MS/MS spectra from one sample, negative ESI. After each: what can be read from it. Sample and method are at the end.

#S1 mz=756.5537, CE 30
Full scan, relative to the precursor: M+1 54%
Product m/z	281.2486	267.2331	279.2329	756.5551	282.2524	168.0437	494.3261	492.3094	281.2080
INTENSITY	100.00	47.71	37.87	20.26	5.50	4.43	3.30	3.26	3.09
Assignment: The ion is C42H79NO8P-. Class: Glycerophospholipids. (p = 1.00). tR 12.9 min.
Peaks: 168.0437 = C4H11NO4P-; 267.2331 = C17H31O2-; 279.2329 = C18H31O2-; 281.2486 = C18H33O2-; 756.5551 = precursor

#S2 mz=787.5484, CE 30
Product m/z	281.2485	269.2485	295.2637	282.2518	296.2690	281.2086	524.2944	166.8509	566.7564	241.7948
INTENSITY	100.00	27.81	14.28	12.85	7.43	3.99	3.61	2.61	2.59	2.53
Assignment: Likely formula C43H81O10P ([M-H]-, ion C43H80O10P-). (p = 0.94). tR 12.4 min.
Peaks: 269.2485 = C17H33O2-; 281.2485 = C18H33O2-; 295.2637 = C19H35O2-

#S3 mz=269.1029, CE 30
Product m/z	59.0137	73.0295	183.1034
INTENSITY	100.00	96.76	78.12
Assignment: The ion is C13H17O6-. (p = 0.98). tR 13.0 min.
Peaks: 59.0137 = C2H3O2-; 73.0295 = C3H5O2-; 183.1034 = C10H15O3- loss of C3H2O3
Ranked candidates for C13H18O6 [M-H]-: 0.18 OCC(O)C1OC(c2ccccc2)OC(CO)C1O; 0.82 other

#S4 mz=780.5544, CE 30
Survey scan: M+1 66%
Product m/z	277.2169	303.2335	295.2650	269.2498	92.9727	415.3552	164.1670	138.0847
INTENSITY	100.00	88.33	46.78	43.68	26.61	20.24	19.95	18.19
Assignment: Likely formula C44H80NO8P ([M-H]-, ion C44H79NO8P-). (p = 0.95). tR 12.3 min.
Peaks: 277.2169 = C18H29O2-; 295.2650 = C19H35O2-; 303.2335 = C20H31O2-

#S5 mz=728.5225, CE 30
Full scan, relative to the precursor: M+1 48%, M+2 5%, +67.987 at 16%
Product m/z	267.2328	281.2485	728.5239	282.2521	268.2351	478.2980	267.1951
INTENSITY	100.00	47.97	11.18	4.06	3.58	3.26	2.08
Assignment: Ion formula probably C40H75NO8P-. tR 12.4 min.
Peaks: 267.2328 = C17H31O2-; 281.2485 = C18H33O2-; 728.5239 = precursor

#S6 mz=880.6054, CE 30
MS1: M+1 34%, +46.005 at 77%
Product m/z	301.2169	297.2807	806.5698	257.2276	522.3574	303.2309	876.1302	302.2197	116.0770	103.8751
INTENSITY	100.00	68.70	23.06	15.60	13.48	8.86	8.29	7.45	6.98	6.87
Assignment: phosphatidylcholine; PC 19:0_20:5; C47H84NO8P; [M+CH3COO]-. Chain lengths come from the fragments; sn-positions and double-bond positions are open. tR 13.1 min.
Peaks: 257.2276 = C19H29-; 297.2807 = C19H37O2-; 301.2169 = C20H29O2-; 522.3574 = C26H53NO7P-; 806.5698 = C46H81NO8P- loss of C3H6O2

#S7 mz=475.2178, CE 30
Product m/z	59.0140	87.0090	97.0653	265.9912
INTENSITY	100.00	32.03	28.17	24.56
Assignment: The ion is C22H35O11-. This ion alone may not settle the call. (p = 0.96). tR 13.0 min.
Peaks: 59.0140 = C2H3O2-; 87.0090 = C3H3O3-; 97.0653 = C6H9O-; 265.9912 = C7H6O11-•

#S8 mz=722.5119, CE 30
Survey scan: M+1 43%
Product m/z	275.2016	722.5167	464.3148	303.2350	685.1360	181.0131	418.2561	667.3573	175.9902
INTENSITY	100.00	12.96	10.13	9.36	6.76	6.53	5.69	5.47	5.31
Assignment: Likely formula C41H74NO7P ([M-H]-, ion C41H73NO7P-). (p = 0.97). tR 12.9 min.
Peaks: 275.2016 = C18H27O2-; 464.3148 = C23H47NO6P-; 722.5167 = precursor

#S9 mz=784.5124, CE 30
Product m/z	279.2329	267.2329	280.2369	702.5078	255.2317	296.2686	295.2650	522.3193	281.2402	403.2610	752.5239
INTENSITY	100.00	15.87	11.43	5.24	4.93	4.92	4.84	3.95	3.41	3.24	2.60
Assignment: Likely formula C42H76NO10P ([M-H]-, ion C42H75NO10P-). (p = 0.97). tR 13.0 min.
Peaks: 267.2329 = C17H31O2-; 279.2329 = C18H31O2-; 295.2650 = C19H35O2-; 702.5078 = C38H73NO8P- loss of C4H2O2

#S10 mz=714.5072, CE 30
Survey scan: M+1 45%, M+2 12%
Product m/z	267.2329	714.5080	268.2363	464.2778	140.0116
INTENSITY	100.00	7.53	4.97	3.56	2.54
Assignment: phosphatidylethanolamine; PE 17:1_17:1; C39H74NO8P; [M-H]-. Chain lengths come from the fragments; sn-positions and double-bond positions are open. tR 12.3 min.
Peaks: 267.2329 = C17H31O2-; 714.5080 = precursor

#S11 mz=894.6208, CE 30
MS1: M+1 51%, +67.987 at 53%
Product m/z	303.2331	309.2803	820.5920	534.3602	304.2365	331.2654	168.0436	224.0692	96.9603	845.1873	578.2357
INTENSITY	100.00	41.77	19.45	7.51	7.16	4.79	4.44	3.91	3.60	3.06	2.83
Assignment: Likely formula C48H86NO8P ([M+CH3COO]-, ion C50H89NO10P-). (p = 0.98). tR 12.8 min.
Peaks: 168.0436 = C4H11NO4P-; 303.2331 = C20H31O2-; 309.2803 = C20H37O2-

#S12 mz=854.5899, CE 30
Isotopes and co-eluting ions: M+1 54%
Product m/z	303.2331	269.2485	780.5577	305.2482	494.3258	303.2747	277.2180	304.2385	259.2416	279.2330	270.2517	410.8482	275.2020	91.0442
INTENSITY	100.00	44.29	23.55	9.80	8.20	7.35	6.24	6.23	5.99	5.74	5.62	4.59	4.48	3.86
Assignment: [M+CH3COO]- of PC 17:0_20:4, C45H82NO8P (rule-based lipid annotation). tR 12.2 min.
Peaks: 269.2485 = C17H33O2-; 275.2020 = C18H27O2-; 277.2180 = C18H29O2-; 279.2330 = C18H31O2-; 303.2331 = C20H31O2-; 305.2482 = C20H33O2-; 494.3258 = C24H49NO7P-

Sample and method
Mass spectrometer: Thermo Orbitrap ID-X Tribrid
Study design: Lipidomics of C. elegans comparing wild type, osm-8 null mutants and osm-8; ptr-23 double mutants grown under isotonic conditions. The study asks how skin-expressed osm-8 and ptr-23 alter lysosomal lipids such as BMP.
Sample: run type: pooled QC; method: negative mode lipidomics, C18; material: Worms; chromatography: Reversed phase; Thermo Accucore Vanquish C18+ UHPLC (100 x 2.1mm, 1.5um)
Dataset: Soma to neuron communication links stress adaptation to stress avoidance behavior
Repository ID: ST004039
